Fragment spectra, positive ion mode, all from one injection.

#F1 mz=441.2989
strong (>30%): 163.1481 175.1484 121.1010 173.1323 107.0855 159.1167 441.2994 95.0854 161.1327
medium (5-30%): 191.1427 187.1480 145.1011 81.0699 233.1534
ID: Level 3: related to the [M+H-H2O]+ ion of Asiatic Acid, CC1CCC2(C(=O)O)CCC3(C)C(=CCC4C5(C)CC(O)C(O)C(C)(CO)C5CCC43C)C2C1C, with -C2H6 (-30.0470 Da). 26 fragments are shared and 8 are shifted. That gives C28H41O4+. The scaffold is a hypothesis. Elutes at 4.6 min.
Assigned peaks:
  81.0699 C6H9+
  95.0854 C7H11+
  107.0855 C8H11+
  121.1010 C9H13+
  145.1011 C11H13+
  159.1167 C12H15+
  161.1327 C12H17+
  163.1481 C12H19+
  173.1323 C13H17+
  175.1484 C13H19+
  187.1480 C14H19+
  191.1427 C13H19O+
  441.2994 C28H41O4+ (precursor)

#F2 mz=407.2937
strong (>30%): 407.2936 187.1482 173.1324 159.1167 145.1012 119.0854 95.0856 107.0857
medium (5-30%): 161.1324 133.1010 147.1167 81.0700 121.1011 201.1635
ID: Tentative composition C28H39O2+. This ion alone may not settle the call. Estimated probability 0.67. Elutes at 4.6 min.
Assigned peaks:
  81.0700 C6H9+
  95.0856 C7H11+
  107.0857 C8H11+
  119.0854 C9H11+
  121.1011 C9H13+
  133.1010 C10H13+
  145.1012 C11H13+
  147.1167 C11H15+
  159.1167 C12H15+
  161.1324 C12H17+
  173.1324 C13H17+
  187.1482 C14H19+
  201.1635 C15H21+
  407.2936 C28H39O2+ (precursor)

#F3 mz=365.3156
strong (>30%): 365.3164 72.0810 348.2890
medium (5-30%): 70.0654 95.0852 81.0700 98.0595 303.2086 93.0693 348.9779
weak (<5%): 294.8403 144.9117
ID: Composition C22H41N2O2+; not identified further. Estimated probability 0.99. Elutes at 4.6 min.
Assigned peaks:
  70.0654 C4H8N+
  72.0810 C4H10N+
  81.0700 C6H9+
  93.0693 C7H9+
  95.0852 C7H11+
  98.0595 C5H8NO+
  348.2890 C22H38NO2+ loss of NH3
  365.3164 C22H41N2O2+ (precursor)

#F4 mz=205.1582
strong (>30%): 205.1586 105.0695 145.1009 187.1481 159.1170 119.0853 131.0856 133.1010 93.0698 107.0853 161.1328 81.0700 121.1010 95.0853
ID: Composition C14H21O+; not identified further. Estimated probability 1.00. Elutes at 4.7 min.
Assigned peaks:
  81.0700 C6H9+
  93.0698 C7H9+
  95.0853 C7H11+
  105.0695 C8H9+
  107.0853 C8H11+ loss of C6H10O
  119.0853 C9H11+ loss of C5H10O
  121.1010 C9H13+ loss of C5H8O
  131.0856 C10H11+ loss of C4H10O
  133.1010 C10H13+ loss of C4H8O
  145.1009 C11H13+ loss of C3H8O
  159.1170 C12H15+ loss of C2H6O
  161.1328 C12H17+ loss of C2H4O
  187.1481 C14H19+ loss of H2O
  205.1586 C14H21O+ (precursor)

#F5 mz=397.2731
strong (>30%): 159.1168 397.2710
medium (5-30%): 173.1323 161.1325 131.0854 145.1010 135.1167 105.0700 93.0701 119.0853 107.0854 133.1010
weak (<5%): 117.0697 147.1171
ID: Tentative composition C26H37O3+. Estimated probability 0.58. Elutes at 4.8 min.
Assigned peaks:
  93.0701 C7H9+
  105.0700 C8H9+
  107.0854 C8H11+
  119.0853 C9H11+
  131.0854 C10H11+
  133.1010 C10H13+
  135.1167 C10H15+
  145.1010 C11H13+
  159.1168 C12H15+
  161.1325 C12H17+
  173.1323 C13H17+
  397.2710 C26H37O3+ (precursor)

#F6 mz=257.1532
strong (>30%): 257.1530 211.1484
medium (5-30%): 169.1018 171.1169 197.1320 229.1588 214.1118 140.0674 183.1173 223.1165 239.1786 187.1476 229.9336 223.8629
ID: Composition C17H21O2+; not identified further. Estimated probability 0.99. Elutes at 4.9 min.
Assigned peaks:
  169.1018 C13H13+ loss of C4H8O2
  171.1169 C13H15+ loss of C4H6O2
  183.1173 C14H15+ loss of C3H6O2
  187.1476 C14H19+ loss of C3H2O2
  197.1320 C15H17+ loss of C2H4O2
  211.1484 C16H19+ loss of CH2O2
  229.1588 C16H21O+ loss of CO
  257.1530 C17H21O2+ (precursor)

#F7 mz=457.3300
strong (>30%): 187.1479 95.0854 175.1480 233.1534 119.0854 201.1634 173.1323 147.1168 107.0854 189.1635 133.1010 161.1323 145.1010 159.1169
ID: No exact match. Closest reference: Asiatic Acid, CC1CCC2(C(=O)O)CCC3(C)C(=CCC4C5(C)CC(O)C(O)C(C)(CO)C5CCC43C)C2C1C ([M+H-H2O]+ 471.3469), shifted by -14.0157 (-CH2). (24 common, 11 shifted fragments) That gives C29H45O4+. The scaffold is a hypothesis. Elutes at 4.9 min.
Assigned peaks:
  95.0854 C7H11+
  107.0854 C8H11+
  119.0854 C9H11+
  133.1010 C10H13+
  145.1010 C11H13+
  147.1168 C11H15+
  159.1169 C12H15+
  161.1323 C12H17+
  173.1323 C13H17+
  175.1480 C13H19+
  187.1479 C14H19+
  189.1635 C14H21+
  201.1634 C15H21+
  233.1534 C15H21O2+

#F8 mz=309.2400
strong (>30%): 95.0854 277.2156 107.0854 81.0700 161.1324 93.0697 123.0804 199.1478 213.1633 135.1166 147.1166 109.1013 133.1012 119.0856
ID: Composition C19H33O3+; not identified further. Estimated probability 0.92. Elutes at 5.1 min.
Assigned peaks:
  81.0700 C6H9+
  93.0697 C7H9+
  95.0854 C7H11+
  107.0854 C8H11+
  109.1013 C8H13+
  119.0856 C9H11+
  123.0804 C8H11O+
  133.1012 C10H13+
  135.1166 C10H15+
  147.1166 C11H15+
  161.1324 C12H17+
  213.1633 C16H21+ loss of C3H12O3
  277.2156 C18H29O2+ loss of CH4O

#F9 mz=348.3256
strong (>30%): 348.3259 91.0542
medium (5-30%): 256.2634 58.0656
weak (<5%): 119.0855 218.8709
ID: Composition C23H42NO+; not identified further. Class: Benzene and substituted derivatives. Estimated probability 1.00. Elutes at 5.1 min.
Assigned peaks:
  58.0656 C3H8N+
  91.0542 C7H7+
  119.0855 C9H11+
  256.2634 C16H34NO+ loss of C7H8
  348.3259 C23H42NO+ (precursor)

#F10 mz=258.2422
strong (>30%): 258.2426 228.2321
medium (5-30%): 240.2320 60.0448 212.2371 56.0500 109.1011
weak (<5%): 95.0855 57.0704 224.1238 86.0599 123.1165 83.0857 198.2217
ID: Composition C15H32NO2+; not identified further. Estimated probability 1.00. Elutes at 5.2 min.
Assigned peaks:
  56.0500 C3H6N+
  57.0704 C4H9+
  60.0448 C2H6NO+
  83.0857 C6H11+
  86.0599 C4H8NO+
  95.0855 C7H11+
  109.1011 C8H13+
  123.1165 C9H15+
  198.2217 C13H28N+ loss of C2H4O2
  212.2371 C14H30N+ loss of CH2O2
  228.2321 C14H30NO+ loss of CH2O
  240.2320 C15H30NO+ loss of H2O
  258.2426 C15H32NO2+ (precursor)

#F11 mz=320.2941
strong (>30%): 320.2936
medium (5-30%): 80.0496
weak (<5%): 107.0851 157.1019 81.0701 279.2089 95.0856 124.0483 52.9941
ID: Composition C21H38NO+; not identified further. Estimated probability 0.95. Elutes at 5.2 min.
Structure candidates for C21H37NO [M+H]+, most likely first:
  0.13 Funtumidine, CC(O)C1CCC2C3CCC4CC(N)CCC4(C)C3CCC12C
  0.07 CNC1(C)C=CC(C(C)CCC2C3(C)CCC(O3)C2(C)C)CC1
  0.07 [CH2-][NH2+]C1(C)C=CC(C(C)CCC=C(C)CCC2OC2(C)C)CC1
  0.04 5-hexadecyl-1H-pyrrole-2-carbaldehyde, CCCCCCCCCCCCCCCCc1ccc(C=O)[nH]1
  0.69 something else
Assigned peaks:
  80.0496 C5H6N+
  81.0701 C6H9+
  95.0856 C7H11+
  107.0851 C8H11+
  157.1019 C12H13+
  320.2936 C21H38NO+ (precursor)

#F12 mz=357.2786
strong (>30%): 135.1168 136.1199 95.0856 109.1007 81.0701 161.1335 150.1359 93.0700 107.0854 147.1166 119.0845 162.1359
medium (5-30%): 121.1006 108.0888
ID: Composition C24H37O2+; not identified further. Estimated probability 0.92. Elutes at 5.2 min.
Assigned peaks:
  81.0701 C6H9+
  93.0700 C7H9+
  95.0856 C7H11+
  107.0854 C8H11+
  109.1007 C8H13+
  121.1006 C9H13+
  135.1168 C10H15+
  147.1166 C11H15+

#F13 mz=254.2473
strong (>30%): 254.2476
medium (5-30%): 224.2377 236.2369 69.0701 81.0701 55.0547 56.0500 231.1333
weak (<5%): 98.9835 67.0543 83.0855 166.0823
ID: Composition C16H32NO+; not identified further. Estimated probability 1.00. Elutes at 5.3 min.
Assigned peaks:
  55.0547 C4H7+
  56.0500 C3H6N+
  67.0543 C5H7+
  69.0701 C5H9+
  81.0701 C6H9+
  83.0855 C6H11+
  224.2377 C15H30N+ loss of CH2O
  236.2369 C16H30N+ loss of H2O
  254.2476 C16H32NO+ (precursor)

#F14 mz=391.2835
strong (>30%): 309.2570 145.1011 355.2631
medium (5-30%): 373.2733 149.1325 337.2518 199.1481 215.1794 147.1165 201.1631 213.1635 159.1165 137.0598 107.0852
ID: [M+H]+, C24H38O4, CC(CCC(=O)O)C1CCC2C3CCC4CC(O)CCC4(C)C3CC(=O)C12C, 12-Ketolithocholic acid [level 2]. Belongs to Steroids and steroid derivatives. Elutes at 5.4 min.
Assigned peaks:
  107.0852 C8H11+
  145.1011 C11H13+
  147.1165 C11H15+
  149.1325 C11H17+
  159.1165 C12H15+
  199.1481 C15H19+
  201.1631 C15H21+
  213.1635 C16H21+
  215.1794 C16H23+
  309.2570 C23H33+ loss of CH6O4
  337.2518 C24H33O+ loss of 3 H2O
  355.2631 C24H35O2+ loss of 2 H2O
  373.2733 C24H37O3+ loss of H2O

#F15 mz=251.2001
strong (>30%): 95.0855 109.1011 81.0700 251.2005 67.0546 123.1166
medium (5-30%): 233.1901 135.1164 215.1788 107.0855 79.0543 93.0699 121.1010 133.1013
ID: Composition C16H27O2+; not identified further. Class: Fatty Acyls. Estimated probability 1.00. Elutes at 5.5 min.
Assigned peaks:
  67.0546 C5H7+
  79.0543 C6H7+
  81.0700 C6H9+
  93.0699 C7H9+
  95.0855 C7H11+
  107.0855 C8H11+
  109.1011 C8H13+
  121.1010 C9H13+
  123.1166 C9H15+
  133.1013 C10H13+
  135.1164 C10H15+
  215.1788 C16H23+ loss of 2 H2O
  233.1901 C16H25O+ loss of H2O
  251.2005 C16H27O2+ (precursor)

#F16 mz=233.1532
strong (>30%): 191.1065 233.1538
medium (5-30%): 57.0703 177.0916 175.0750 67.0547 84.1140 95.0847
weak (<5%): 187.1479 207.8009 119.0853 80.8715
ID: Composition C15H21O2+; not identified further. Estimated probability 1.00. Elutes at 5.7 min.
Assigned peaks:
  57.0703 C4H9+
  67.0547 C5H7+
  95.0847 C7H11+
  119.0853 C9H11+
  175.0750 C11H11O2+ loss of C4H10
  177.0916 C11H13O2+ loss of C4H8
  187.1479 C14H19+ loss of CH2O2
  191.1065 C12H15O2+ loss of C3H6
  233.1538 C15H21O2+ (precursor)

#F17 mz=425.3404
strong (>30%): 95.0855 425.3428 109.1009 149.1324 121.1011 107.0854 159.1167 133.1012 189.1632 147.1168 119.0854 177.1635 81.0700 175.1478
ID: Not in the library, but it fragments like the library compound (CC(=CCCC(C)C1CCC2(C)C3=CCC4C(C)(C)C(=O)CCC4(C)C3CCC12C)C(=O)O) offset by -30.0106 = -CH2O. 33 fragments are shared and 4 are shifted. Formula C29H44O2, [M+H]+. Treat the relationship as a lead only. Elutes at 5.7 min.
Assigned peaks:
  81.0700 C6H9+
  95.0855 C7H11+
  107.0854 C8H11+
  109.1009 C8H13+
  119.0854 C9H11+
  121.1011 C9H13+
  133.1012 C10H13+
  147.1168 C11H15+
  149.1324 C11H17+
  159.1167 C12H15+
  175.1478 C13H19+
  177.1635 C13H21+
  189.1632 C14H21+
  425.3428 C29H45O2+ (precursor)

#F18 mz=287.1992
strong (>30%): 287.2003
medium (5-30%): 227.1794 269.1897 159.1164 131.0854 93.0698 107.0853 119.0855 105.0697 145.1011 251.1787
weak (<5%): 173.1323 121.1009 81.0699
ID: Composition C19H27O2+; not identified further. Estimated probability 1.00. Elutes at 5.7 min.
Assigned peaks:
  81.0699 C6H9+
  93.0698 C7H9+
  105.0697 C8H9+
  107.0853 C8H11+
  119.0855 C9H11+
  121.1009 C9H13+
  131.0854 C10H11+
  145.1011 C11H13+
  159.1164 C12H15+
  173.1323 C13H17+
  227.1794 C17H23+ loss of C2H4O2
  251.1787 C19H23+ loss of 2 H2O
  269.1897 C19H25O+ loss of H2O
  287.2003 C19H27O2+ (precursor)

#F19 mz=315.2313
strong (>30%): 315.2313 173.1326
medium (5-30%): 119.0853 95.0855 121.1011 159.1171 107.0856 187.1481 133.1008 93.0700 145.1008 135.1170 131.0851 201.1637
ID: Composition C21H31O2+; not identified further. Estimated probability 1.00. Elutes at 5.7 min.
Structure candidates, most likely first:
  0.11 5beta-dihydrodeoxycorticosterone, CC12CCC(=O)CC1CCC1C2CCC2(C)C(C(=O)CO)CCC12 as [M+H-H2O]+
  0.05 Tetrahydrodeoxycortisol, CC12CCC(O)CC1CCC1C2CCC2(C)C1CCC2(O)C(=O)CO as [M+H-2H2O]+
  0.84 something else
Assigned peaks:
  93.0700 C7H9+
  95.0855 C7H11+
  107.0856 C8H11+
  119.0853 C9H11+
  121.1011 C9H13+
  131.0851 C10H11+
  133.1008 C10H13+
  135.1170 C10H15+
  145.1008 C11H13+
  159.1171 C12H15+
  173.1326 C13H17+
  187.1481 C14H19+
  201.1637 C15H21+
  315.2313 C21H31O2+ (precursor)

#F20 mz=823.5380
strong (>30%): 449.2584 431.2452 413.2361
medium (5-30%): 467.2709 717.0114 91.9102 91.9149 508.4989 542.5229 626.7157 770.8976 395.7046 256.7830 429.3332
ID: Not annotated. Elutes at 5.8 min.

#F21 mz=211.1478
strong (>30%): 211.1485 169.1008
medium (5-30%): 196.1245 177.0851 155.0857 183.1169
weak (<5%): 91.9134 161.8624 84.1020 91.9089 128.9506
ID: Composition C16H19+; not identified further. Estimated probability 1.00. Elutes at 5.8 min.
Assigned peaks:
  155.0857 C12H11+ loss of C4H8
  169.1008 C13H13+ loss of C3H6
  183.1169 C14H15+ loss of C2H4
  196.1245 C15H16+•
  211.1485 C16H19+ (precursor)

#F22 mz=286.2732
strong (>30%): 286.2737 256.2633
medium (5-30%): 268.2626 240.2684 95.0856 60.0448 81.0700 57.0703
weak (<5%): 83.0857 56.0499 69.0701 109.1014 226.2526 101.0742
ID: Composition C17H36NO2+; not identified further. Class: Organooxygen compounds. Estimated probability 1.00. Elutes at 5.8 min.
Assigned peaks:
  56.0499 C3H6N+
  57.0703 C4H9+
  60.0448 C2H6NO+
  69.0701 C5H9+
  81.0700 C6H9+
  83.0857 C6H11+
  95.0856 C7H11+
  109.1014 C8H13+
  226.2526 C15H32N+ loss of C2H4O2
  240.2684 C16H34N+ loss of CH2O2
  256.2633 C16H34NO+ loss of CH2O
  268.2626 C17H34NO+ loss of H2O
  286.2737 C17H36NO2+ (precursor)

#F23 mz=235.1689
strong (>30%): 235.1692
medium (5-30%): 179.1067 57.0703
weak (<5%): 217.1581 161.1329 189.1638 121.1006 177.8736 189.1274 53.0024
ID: Composition C15H23O2+; not identified further. Estimated probability 1.00. Elutes at 6.3 min.
Assigned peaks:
  57.0703 C4H9+
  121.1006 C9H13+
  161.1329 C12H17+ loss of C3H6O2
  179.1067 C11H15O2+ loss of C4H8
  189.1274 C13H17O+ loss of C2H6O
  189.1638 C14H21+ loss of CH2O2
  217.1581 C15H21O+ loss of H2O
  235.1692 C15H23O2+ (precursor)

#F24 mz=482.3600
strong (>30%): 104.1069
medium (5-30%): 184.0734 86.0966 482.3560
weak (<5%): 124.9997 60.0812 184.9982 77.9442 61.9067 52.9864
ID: [M+H]+ of LPC O-16:0, C24H52NO6P; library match, given at the level the spectrum supports. Belongs to ether lysophosphatidylcholine. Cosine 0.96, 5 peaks. Elutes at 6.4 min.
Assigned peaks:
  60.0812 C3H10N+
  86.0966 C5H12N+
  104.1069 C5H14NO+
  124.9997 C2H6O4P+
  184.0734 C5H15NO4P+
  482.3560 C24H53NO6P+ (precursor)

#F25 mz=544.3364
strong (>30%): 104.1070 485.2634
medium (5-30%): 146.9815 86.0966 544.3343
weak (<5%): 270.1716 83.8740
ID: Ion C26H52NNaO7P+, likely [M+Na]+ of C26H52NO7P; structure open. Class: Glycerophospholipids. Estimated probability 0.99. Elutes at 6.4 min.
Assigned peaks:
  86.0966 C5H12N+
  104.1070 C5H14NO+
  146.9815 C2H5NaO4P+
  485.2634 C23H43NaO7P+ loss of C3H9N
  544.3343 C26H52NNaO7P+ (precursor)

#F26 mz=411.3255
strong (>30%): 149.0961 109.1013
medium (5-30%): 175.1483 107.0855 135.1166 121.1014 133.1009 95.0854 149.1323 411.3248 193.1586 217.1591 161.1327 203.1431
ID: Composition C28H43O2+; not identified further. Estimated probability 0.99. Elutes at 6.4 min.
Assigned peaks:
  95.0854 C7H11+
  107.0855 C8H11+
  109.1013 C8H13+
  121.1014 C9H13+
  133.1009 C10H13+
  135.1166 C10H15+
  149.0961 C10H13O+
  149.1323 C11H17+
  161.1327 C12H17+
  175.1483 C13H19+
  193.1586 C13H21O+
  203.1431 C14H19O+
  217.1591 C15H21O+
  411.3248 C28H43O2+ (precursor)

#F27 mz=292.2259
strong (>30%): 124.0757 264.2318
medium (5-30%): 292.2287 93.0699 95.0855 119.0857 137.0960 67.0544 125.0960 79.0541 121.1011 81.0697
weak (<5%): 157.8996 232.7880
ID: Composition C18H30NO2+; not identified further. Estimated probability 0.96. Elutes at 6.4 min.
Structure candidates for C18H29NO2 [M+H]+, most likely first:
  0.25 N-(4-methoxyphenyl)undecanamide, CCCCCCCCCCC(=O)Nc1ccc(OC)cc1
  0.75 something else
Assigned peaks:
  67.0544 C5H7+
  79.0541 C6H7+
  81.0697 C6H9+
  93.0699 C7H9+
  95.0855 C7H11+
  119.0857 C9H11+
  121.1011 C9H13+
  124.0757 C7H10NO+
  125.0960 C8H13O+
  137.0960 C9H13O+
  264.2318 C17H30NO+ loss of CO
  292.2287 C18H30NO2+ (precursor)

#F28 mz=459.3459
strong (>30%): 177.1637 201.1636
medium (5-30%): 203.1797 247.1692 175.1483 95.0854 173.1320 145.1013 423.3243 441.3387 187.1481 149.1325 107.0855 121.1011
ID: Ion C29H47O4+, likely [M+H]+ of C29H46O4; structure open. Class: Prenol lipids. Estimated probability 0.95. Elutes at 6.4 min.
Assigned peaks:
  95.0854 C7H11+
  107.0855 C8H11+
  121.1011 C9H13+
  145.1013 C11H13+
  149.1325 C11H17+
  173.1320 C13H17+
  175.1483 C13H19+
  177.1637 C13H21+
  187.1481 C14H19+
  201.1636 C15H21+
  203.1797 C15H23+
  247.1692 C16H23O2+
  423.3243 C29H43O2+ loss of 2 H2O

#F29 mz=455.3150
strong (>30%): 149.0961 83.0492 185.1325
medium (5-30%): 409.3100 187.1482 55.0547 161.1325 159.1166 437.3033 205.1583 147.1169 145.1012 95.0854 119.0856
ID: Composition C29H43O4+; not identified further. Estimated probability 0.97. Elutes at 6.5 min.
Assigned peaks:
  55.0547 C4H7+
  83.0492 C5H7O+
  95.0854 C7H11+
  119.0856 C9H11+
  145.1012 C11H13+
  147.1169 C11H15+
  149.0961 C10H13O+
  159.1166 C12H15+
  161.1325 C12H17+
  185.1325 C14H17+
  187.1482 C14H19+
  205.1583 C14H21O+
  409.3100 C28H41O2+ loss of CH2O2
  437.3033 C29H41O3+ loss of H2O

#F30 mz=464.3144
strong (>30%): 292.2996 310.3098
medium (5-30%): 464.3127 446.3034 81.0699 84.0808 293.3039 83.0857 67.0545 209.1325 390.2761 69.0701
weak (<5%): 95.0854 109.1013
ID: Ion C23H47NO6P+, likely [M+H]+ of C23H46NO6P; structure open. Class: Glycerophospholipids. Estimated probability 0.96. Elutes at 6.5 min.
Structure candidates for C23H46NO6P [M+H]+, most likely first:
  0.13 CCCCCC=CCC=CCCCCCCCCNCCOP(=O)(O)OCC(O)CO (in silico)
  0.87 something else
Assigned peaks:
  67.0545 C5H7+
  69.0701 C5H9+
  81.0699 C6H9+
  83.0857 C6H11+
  84.0808 C5H10N+
  95.0854 C7H11+
  109.1013 C8H13+
  209.1325 C16H17+
  292.2996 C20H38N+
  310.3098 C20H40NO+
  390.2761 C20H41NO4P+ loss of C3H6O2
  446.3034 C23H45NO5P+ loss of H2O
  464.3127 C23H47NO6P+ (precursor)

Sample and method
Organism: Mus musculus
Instrument: Q Exactive
Preparation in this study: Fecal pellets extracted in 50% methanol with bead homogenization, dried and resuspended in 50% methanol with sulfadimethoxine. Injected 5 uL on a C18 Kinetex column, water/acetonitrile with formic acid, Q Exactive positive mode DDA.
Social defeat: SD
Strain: C57BL/6N
Latitude and longitude as deposited: 40.10 N, 107.25 W
Setting: chronic disruption of rhythms
Time: day -1
Method: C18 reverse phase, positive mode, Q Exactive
Treatment: vehicle (borate-buffered saline)
Material: feces
Study: ONR Primary - Stool
Keywords: GNPS, stool, sleep, metabolomics
Repository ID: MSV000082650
